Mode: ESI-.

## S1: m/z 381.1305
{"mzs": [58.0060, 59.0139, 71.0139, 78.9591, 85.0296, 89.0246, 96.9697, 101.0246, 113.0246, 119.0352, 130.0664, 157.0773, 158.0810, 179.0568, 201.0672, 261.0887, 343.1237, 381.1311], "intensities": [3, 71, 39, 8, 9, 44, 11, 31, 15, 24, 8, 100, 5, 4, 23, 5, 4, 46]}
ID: Ion C17H21N2O8-, likely [M-H]- of C17H22N2O8; structure open. Collision energy 27.5.
Possible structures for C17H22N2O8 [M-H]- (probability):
- NC(C(=O)O)C(OC1OC(CO)C(O)C(O)C1O)c1c[nH]c2ccccc12 (in silico) 0.11
- none of these 0.89
Peak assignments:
- 381.1311 C17H21N2O8- (precursor)
- 261.0887 C13H13N2O4-
- 201.0672 C11H9N2O2-
- 157.0773 C10H9N2-
- 130.0664 C9H8N-
- 119.0352 C4H7O4-
- 113.0246 C5H5O3-
- 101.0246 C4H5O3-
- 89.0246 C3H5O3-
- 85.0296 C4H5O2-
- 71.0139 C3H3O2-
- 59.0139 C2H3O2-

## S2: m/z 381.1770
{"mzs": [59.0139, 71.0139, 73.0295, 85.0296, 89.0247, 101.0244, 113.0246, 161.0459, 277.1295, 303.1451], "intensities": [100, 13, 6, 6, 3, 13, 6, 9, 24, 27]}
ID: Composition C16H29O10-; not identified further. Class: Fatty Acyls. Collision energy 27.5.
Peak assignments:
- 303.1451 C14H23O7- loss of C2H6O3
- 277.1295 C12H21O7-
- 161.0459 C6H9O5-
- 113.0246 C5H5O3-
- 101.0244 C4H5O3-
- 85.0296 C4H5O2-
- 73.0295 C3H5O2-
- 71.0139 C3H3O2-
- 59.0139 C2H3O2-

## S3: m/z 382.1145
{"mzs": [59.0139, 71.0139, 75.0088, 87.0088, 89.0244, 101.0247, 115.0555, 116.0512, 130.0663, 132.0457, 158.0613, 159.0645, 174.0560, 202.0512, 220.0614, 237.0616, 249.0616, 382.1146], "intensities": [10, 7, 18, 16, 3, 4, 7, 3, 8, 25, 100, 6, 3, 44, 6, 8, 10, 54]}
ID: Ion C17H20NO9-, likely [M-H]- of C17H21NO9; structure open. Collision energy 27.5.
Possible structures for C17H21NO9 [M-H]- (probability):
- O=C(O)C(Cc1c[nH]c2ccc(O)cc12)OC1OC(CO)C(O)C(O)C1O (in silico) 0.09
- O=C(O)C(CC1C(=O)Nc2ccccc21)OC1OC(CO)C(O)C(O)C1O (in silico) 0.03
- none of these 0.88
Peak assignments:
- 382.1146 C17H20NO9- (precursor)
- 249.0616 C9H13O8-
- 237.0616 C8H13O8-
- 220.0614 C11H10NO4-
- 202.0512 C11H8NO3-
- 158.0613 C10H8NO-
- 132.0457 C8H6NO-
- 130.0663 C9H8N-
- 115.0555 C9H7-
- 101.0247 C4H5O3-
- 87.0088 C3H3O3-
- 75.0088 C2H3O3-
- 71.0139 C3H3O2-
- 59.0139 C2H3O2-

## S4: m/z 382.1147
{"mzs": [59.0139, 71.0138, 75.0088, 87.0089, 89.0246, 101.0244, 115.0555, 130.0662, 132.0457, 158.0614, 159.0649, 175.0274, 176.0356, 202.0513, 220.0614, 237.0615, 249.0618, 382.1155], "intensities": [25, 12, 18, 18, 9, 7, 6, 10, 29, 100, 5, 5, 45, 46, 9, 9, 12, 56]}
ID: Ion C17H20NO9-, likely [M-H]- of C17H21NO9; structure open. Collision energy 27.5.
Possible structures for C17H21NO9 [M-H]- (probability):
- O=C(O)C(Cc1c[nH]c2ccc(O)cc12)OC1OC(CO)C(O)C(O)C1O (in silico) 0.09
- O=C(O)C(CC1C(=O)Nc2ccccc21)OC1OC(CO)C(O)C(O)C1O (in silico) 0.03
- none of these 0.88
Peak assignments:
- 382.1155 C17H20NO9- (precursor)
- 249.0618 C9H13O8-
- 237.0615 C8H13O8-
- 220.0614 C11H10NO4-
- 202.0513 C11H8NO3-
- 176.0356 C9H6NO3-
- 158.0614 C10H8NO-
- 132.0457 C8H6NO-
- 130.0662 C9H8N-
- 115.0555 C9H7-
- 101.0244 C4H5O3-
- 89.0246 C3H5O3-
- 87.0089 C3H3O3-
- 75.0088 C2H3O3-
- 71.0138 C3H3O2-
- 59.0139 C2H3O2-

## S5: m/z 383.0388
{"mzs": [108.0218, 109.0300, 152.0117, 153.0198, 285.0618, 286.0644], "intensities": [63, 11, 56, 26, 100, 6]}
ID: Best formula C12H17O12P as [M-H]-; not identified further. Collision energy 27.5.
Peak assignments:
- 285.0618 C12H13O8- loss of H3PO4
- 153.0198 C7H5O4-
- 152.0117 C7H4O4-•
- 109.0300 C6H5O2-
- 108.0218 C6H4O2-•

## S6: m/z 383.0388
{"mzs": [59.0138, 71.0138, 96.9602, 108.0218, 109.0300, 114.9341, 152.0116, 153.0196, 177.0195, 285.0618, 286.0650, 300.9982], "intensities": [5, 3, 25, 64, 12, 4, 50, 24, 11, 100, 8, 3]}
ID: Level 4: C12H17O12P | [M-H]-. Collision energy 27.5.
Peak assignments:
- 285.0618 C12H13O8- loss of H3PO4
- 177.0195 C9H5O4-
- 153.0196 C7H5O4-
- 152.0116 C7H4O4-•
- 109.0300 C6H5O2-
- 108.0218 C6H4O2-•
- 59.0138 C2H3O2-

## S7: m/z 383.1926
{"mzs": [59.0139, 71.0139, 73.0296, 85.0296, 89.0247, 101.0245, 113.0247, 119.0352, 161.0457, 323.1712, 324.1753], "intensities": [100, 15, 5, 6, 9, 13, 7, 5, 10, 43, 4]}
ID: Composition C16H31O10-; not identified further. Class: Fatty Acyls. Collision energy 27.5.
Peak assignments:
- 323.1712 C14H27O8- loss of C2H4O2
- 161.0457 C6H9O5-
- 119.0352 C4H7O4-
- 113.0247 C5H5O3-
- 101.0245 C4H5O3-
- 89.0247 C3H5O3-
- 85.0296 C4H5O2-
- 73.0296 C3H5O2-
- 71.0139 C3H3O2-
- 59.0139 C2H3O2-

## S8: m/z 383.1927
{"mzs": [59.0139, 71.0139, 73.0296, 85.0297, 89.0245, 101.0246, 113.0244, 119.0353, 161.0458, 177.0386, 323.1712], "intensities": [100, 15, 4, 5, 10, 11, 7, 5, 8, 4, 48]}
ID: Composition C16H31O10-; not identified further. Class: Fatty Acyls. Collision energy 27.5.
Peak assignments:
- 323.1712 C14H27O8- loss of C2H4O2
- 161.0458 C6H9O5-
- 119.0353 C4H7O4-
- 113.0244 C5H5O3-
- 101.0246 C4H5O3-
- 89.0245 C3H5O3-
- 85.0297 C4H5O2-
- 73.0296 C3H5O2-
- 71.0139 C3H3O2-
- 59.0139 C2H3O2-

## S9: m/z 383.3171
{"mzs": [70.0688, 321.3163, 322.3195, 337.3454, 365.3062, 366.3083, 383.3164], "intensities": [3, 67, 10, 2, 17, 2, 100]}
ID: Ion C23H43O4-, likely [M-H]- of C23H44O4; structure open. Class: Fatty Acyls. Collision energy 27.5.
Peak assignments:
- 383.3164 C23H43O4- (precursor)
- 365.3062 C23H41O3- loss of H2O
- 321.3163 C22H41O- loss of CH2O3

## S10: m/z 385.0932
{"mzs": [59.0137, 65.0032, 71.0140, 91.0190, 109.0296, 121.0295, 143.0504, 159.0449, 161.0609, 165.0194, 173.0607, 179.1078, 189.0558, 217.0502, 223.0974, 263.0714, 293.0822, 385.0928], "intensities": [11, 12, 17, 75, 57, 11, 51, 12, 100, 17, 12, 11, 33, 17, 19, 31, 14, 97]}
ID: Ion C20H17O8-, likely [M-H]- of C20H18O8; structure open. Collision energy 27.5.
Possible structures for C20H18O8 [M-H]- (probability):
- OC1OC(c2ccc3c(c2)OCO3)C2C(O)OC(c3ccc4c(c3)OCO4)C12 0.05
- O=C(O)C1C(c2ccc3c(c2)OCO3)OC(c2ccc3c(c2)OCO3)C1CO (in silico) 0.04
- O=C1OCC(C(O)c2ccc3c(c2)OCO3)C1C(O)c1ccc2c(c1)OCO2 (in silico) 0.03
- none of these 0.88
Peak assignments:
- 385.0928 C20H17O8- (precursor)
- 293.0822 C18H13O4- loss of C2H4O4
- 263.0714 C17H11O3-
- 217.0502 C12H9O4-
- 189.0558 C11H9O3-
- 173.0607 C11H9O2-
- 165.0194 C8H5O4-
- 161.0609 C10H9O2-
- 159.0449 C10H7O2-
- 143.0504 C10H7O-
- 121.0295 C7H5O2-
- 109.0296 C6H5O2-
- 71.0140 C3H3O2-
- 65.0032 C4HO-
- 59.0137 C2H3O2-

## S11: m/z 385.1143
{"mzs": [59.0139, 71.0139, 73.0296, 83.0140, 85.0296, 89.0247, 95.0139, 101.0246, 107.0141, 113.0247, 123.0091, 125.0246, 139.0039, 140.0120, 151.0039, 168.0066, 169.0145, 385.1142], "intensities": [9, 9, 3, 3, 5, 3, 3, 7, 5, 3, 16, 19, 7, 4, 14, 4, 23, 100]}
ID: Ion C17H21O10-, likely [M-H]- of C17H22O10; structure open. Collision energy 27.5.
Peak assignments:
- 385.1142 C17H21O10- (precursor)
- 169.0145 C7H5O5-
- 168.0066 C7H4O5-•
- 140.0120 C6H4O4-•
- 125.0246 C6H5O3-
- 113.0247 C5H5O3-
- 101.0246 C4H5O3-
- 95.0139 C5H3O2-
- 89.0247 C3H5O3-
- 85.0296 C4H5O2-
- 83.0140 C4H3O2-
- 73.0296 C3H5O2-
- 71.0139 C3H3O2-
- 59.0139 C2H3O2-

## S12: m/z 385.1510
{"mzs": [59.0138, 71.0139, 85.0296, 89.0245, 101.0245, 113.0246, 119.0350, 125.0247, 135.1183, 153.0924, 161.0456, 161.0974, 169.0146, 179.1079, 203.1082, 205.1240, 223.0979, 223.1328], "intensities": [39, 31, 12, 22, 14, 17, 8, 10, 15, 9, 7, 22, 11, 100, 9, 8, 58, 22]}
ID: Ion C18H25O9-, likely [M-H]- of C18H26O9; structure open. Collision energy 27.5.
Peak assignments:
- 223.0979 C12H15O4-
- 205.1240 C13H17O2-
- 203.1082 C13H15O2-
- 179.1079 C11H15O2-
- 169.0146 C7H5O5-
- 161.0974 C11H13O-
- 161.0456 C6H9O5-
- 153.0924 C9H13O2-
- 135.1183 C10H15-
- 125.0247 C6H5O3-
- 119.0350 C4H7O4-
- 113.0246 C5H5O3-
- 101.0245 C4H5O3-
- 89.0245 C3H5O3-
- 85.0296 C4H5O2-
- 71.0139 C3H3O2-
- 59.0138 C2H3O2-

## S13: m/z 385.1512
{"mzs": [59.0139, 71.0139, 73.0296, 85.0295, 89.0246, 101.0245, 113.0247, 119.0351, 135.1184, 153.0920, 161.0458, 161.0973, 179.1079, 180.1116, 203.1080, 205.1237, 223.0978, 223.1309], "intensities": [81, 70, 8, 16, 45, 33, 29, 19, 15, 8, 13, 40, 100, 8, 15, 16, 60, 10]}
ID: Ion C18H25O9-, likely [M-H]- of C18H26O9; structure open. Collision energy 27.5.
Peak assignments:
- 223.0978 C12H15O4-
- 205.1237 C13H17O2-
- 203.1080 C13H15O2-
- 179.1079 C11H15O2-
- 161.0973 C11H13O-
- 161.0458 C6H9O5-
- 153.0920 C9H13O2-
- 135.1184 C10H15-
- 119.0351 C4H7O4-
- 113.0247 C5H5O3-
- 101.0245 C4H5O3-
- 89.0246 C3H5O3-
- 85.0295 C4H5O2-
- 73.0296 C3H5O2-
- 71.0139 C3H3O2-
- 59.0139 C2H3O2-

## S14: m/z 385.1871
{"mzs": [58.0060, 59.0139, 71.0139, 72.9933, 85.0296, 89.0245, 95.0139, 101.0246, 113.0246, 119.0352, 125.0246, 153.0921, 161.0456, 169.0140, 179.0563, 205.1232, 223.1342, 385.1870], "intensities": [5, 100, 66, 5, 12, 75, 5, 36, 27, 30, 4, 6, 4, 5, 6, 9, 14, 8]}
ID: Ion C19H29O8-, likely [M-H]- of C19H30O8; structure open. Collision energy 27.5.
Peak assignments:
- 385.1870 C19H29O8- (precursor)
- 223.1342 C13H19O3-
- 205.1232 C13H17O2-
- 179.0563 C6H11O6-
- 169.0140 C7H5O5-
- 161.0456 C6H9O5-
- 153.0921 C9H13O2-
- 125.0246 C6H5O3-
- 119.0352 C4H7O4-
- 113.0246 C5H5O3-
- 101.0246 C4H5O3-
- 95.0139 C5H3O2-
- 89.0245 C3H5O3-
- 85.0296 C4H5O2-
- 72.9933 C2HO3-
- 71.0139 C3H3O2-
- 59.0139 C2H3O2-

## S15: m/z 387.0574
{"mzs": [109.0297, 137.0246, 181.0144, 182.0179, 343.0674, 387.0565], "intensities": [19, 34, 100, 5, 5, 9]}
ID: Unknown. Collision energy 27.5.

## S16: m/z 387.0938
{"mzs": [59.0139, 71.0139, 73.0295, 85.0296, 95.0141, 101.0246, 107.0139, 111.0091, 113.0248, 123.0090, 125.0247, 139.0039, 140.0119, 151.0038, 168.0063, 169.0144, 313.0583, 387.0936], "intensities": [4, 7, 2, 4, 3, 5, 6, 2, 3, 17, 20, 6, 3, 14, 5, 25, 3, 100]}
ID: Composition C16H19O11-; not identified further. Collision energy 27.5.
Peak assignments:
- 387.0936 C16H19O11- (precursor)
- 169.0144 C7H5O5-
- 168.0063 C7H4O5-•
- 140.0119 C6H4O4-•
- 125.0247 C6H5O3-
- 113.0248 C5H5O3-
- 111.0091 C5H3O3-
- 101.0246 C4H5O3-
- 95.0141 C5H3O2-
- 85.0296 C4H5O2-
- 73.0295 C3H5O2-
- 71.0139 C3H3O2-
- 59.0139 C2H3O2-

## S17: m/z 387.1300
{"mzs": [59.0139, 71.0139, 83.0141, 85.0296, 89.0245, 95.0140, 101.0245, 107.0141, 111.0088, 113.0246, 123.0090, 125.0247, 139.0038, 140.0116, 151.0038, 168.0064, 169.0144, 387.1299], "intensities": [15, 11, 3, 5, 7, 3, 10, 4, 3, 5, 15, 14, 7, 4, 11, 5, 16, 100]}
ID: Ion C17H23O10-, likely [M-H]- of C17H24O10; structure open. Collision energy 27.5.
Peak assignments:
- 387.1299 C17H23O10- (precursor)
- 169.0144 C7H5O5-
- 168.0064 C7H4O5-•
- 140.0116 C6H4O4-•
- 125.0247 C6H5O3-
- 113.0246 C5H5O3-
- 111.0088 C5H3O3-
- 101.0245 C4H5O3-
- 95.0140 C5H3O2-
- 89.0245 C3H5O3-
- 85.0296 C4H5O2-
- 83.0141 C4H3O2-
- 71.0139 C3H3O2-
- 59.0139 C2H3O2-

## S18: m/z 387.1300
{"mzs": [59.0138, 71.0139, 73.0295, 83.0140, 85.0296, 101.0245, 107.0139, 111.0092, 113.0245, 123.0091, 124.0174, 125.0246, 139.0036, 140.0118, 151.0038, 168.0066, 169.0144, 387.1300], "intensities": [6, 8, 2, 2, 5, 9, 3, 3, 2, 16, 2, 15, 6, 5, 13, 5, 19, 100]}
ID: Ion C17H23O10-, likely [M-H]- of C17H24O10; structure open. Collision energy 27.5.
Peak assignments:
- 387.1300 C17H23O10- (precursor)
- 169.0144 C7H5O5-
- 168.0066 C7H4O5-•
- 140.0118 C6H4O4-•
- 125.0246 C6H5O3-
- 124.0174 C6H4O3-•
- 113.0245 C5H5O3-
- 111.0092 C5H3O3-
- 101.0245 C4H5O3-
- 85.0296 C4H5O2-
- 83.0140 C4H3O2-
- 73.0295 C3H5O2-
- 71.0139 C3H3O2-
- 59.0138 C2H3O2-

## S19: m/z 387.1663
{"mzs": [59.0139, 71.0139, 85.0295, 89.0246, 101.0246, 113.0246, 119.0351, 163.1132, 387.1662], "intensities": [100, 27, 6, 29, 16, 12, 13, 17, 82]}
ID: Ion C18H27O9-, likely [M-H]- of C18H28O9; structure open. Collision energy 27.5.
Possible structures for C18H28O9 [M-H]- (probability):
- 12:4+3O fatty acyl hexoside, O=C(O)CC1CCC(=O)C1CC=CCCOC1OC(CO)C(O)C(O)C1O 0.30
- CC=CC(CC1C(=O)CCC1CC(=O)O)OC1OC(CO)C(O)C(O)C1O 0.07
- beta-Glucopyranosyl-11-hydroxyjasmonic acid, CC(C=CCC1C(=O)CCC1CC(=O)O)OC1OC(CO)C(O)C(O)C1O 0.05
- O=C(O)CC1CCC(=O)C1CC=CCCOC1C(CO)OC(O)C(O)C1O 0.04
- CCC=CCC1C(=O)CC(OC2OC(CO)C(O)C(O)C2O)C1CC(=O)O 0.04
- none of these 0.50
Peak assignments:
- 387.1662 C18H27O9- (precursor)
- 163.1132 C11H15O-
- 119.0351 C4H7O4-
- 113.0246 C5H5O3-
- 101.0246 C4H5O3-
- 89.0246 C3H5O3-
- 85.0295 C4H5O2-
- 71.0139 C3H3O2-
- 59.0139 C2H3O2-

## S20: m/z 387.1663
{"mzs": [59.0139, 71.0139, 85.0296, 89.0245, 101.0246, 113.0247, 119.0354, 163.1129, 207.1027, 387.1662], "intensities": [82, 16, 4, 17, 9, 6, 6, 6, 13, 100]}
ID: Ion C18H27O9-, likely [M-H]- of C18H28O9; structure open. Class: Fatty Acyls. Collision energy 27.5.
Possible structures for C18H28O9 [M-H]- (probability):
- 12:4+3O fatty acyl hexoside, O=C(O)CC1CCC(=O)C1CC=CCCOC1OC(CO)C(O)C(O)C1O 0.30
- CC=CC(CC1C(=O)CCC1CC(=O)O)OC1OC(CO)C(O)C(O)C1O 0.07
- beta-Glucopyranosyl-11-hydroxyjasmonic acid, CC(C=CCC1C(=O)CCC1CC(=O)O)OC1OC(CO)C(O)C(O)C1O 0.05
- O=C(O)CC1CCC(=O)C1CC=CCCOC1C(CO)OC(O)C(O)C1O 0.04
- CCC=CCC1C(=O)CC(OC2OC(CO)C(O)C(O)C2O)C1CC(=O)O 0.04
- none of these 0.50
Peak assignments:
- 387.1662 C18H27O9- (precursor)
- 207.1027 C12H15O3-
- 163.1129 C11H15O-
- 119.0354 C4H7O4-
- 113.0247 C5H5O3-
- 101.0246 C4H5O3-
- 89.0245 C3H5O3-
- 85.0296 C4H5O2-
- 71.0139 C3H3O2-
- 59.0139 C2H3O2-

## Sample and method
Study organism: Punica granatum
Mass spectrometer: Q Exactive
Data set: Reference metabolome of Punica granatum, several tissues, redundant spectra removed
